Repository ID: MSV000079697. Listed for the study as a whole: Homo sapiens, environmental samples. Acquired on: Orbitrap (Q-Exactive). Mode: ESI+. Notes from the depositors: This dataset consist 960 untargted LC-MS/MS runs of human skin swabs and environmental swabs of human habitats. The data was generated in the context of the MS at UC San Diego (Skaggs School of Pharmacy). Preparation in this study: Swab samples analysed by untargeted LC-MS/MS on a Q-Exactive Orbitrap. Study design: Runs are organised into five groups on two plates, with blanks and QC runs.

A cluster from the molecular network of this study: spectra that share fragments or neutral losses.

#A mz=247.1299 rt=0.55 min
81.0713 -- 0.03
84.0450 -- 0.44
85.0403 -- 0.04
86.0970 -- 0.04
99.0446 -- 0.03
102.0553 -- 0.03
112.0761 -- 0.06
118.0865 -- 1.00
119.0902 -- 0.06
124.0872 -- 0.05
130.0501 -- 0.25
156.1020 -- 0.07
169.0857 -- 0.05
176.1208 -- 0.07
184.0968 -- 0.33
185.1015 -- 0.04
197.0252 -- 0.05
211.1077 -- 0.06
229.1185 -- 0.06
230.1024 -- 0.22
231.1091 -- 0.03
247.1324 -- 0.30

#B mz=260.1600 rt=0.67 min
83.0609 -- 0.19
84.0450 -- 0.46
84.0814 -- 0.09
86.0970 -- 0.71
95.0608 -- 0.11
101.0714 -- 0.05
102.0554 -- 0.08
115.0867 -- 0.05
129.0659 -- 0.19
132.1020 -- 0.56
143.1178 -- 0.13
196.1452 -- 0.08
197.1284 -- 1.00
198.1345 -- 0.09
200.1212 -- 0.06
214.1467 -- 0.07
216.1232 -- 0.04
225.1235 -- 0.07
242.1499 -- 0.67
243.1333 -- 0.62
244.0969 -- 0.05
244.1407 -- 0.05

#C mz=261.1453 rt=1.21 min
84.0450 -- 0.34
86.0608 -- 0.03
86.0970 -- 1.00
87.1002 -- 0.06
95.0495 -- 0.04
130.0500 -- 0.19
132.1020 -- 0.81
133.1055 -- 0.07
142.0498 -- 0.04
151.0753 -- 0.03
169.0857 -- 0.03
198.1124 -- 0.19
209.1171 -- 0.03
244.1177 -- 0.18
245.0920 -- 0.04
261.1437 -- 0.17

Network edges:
C - A: 14.0154 (+CH2)
C - B: 0.9853 (+O -HN)

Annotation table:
C: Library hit: gamma-Glutamylleucine; C11H20N2O5; [M+H]+; CC(C)CC(NC(=O)CCC(N)C(=O)O)C(=O)O. No standard was run, so an isomer is possible.
A: C -CH2, so C10H18N2O5 as [M+H]+; structure inferred from the neighbour only. Suggests one CH2 fewer (demethylated form or lower homolog).
B: Likely formula C11H21N3O4 ([M+H]+, ion C11H22N3O4+).
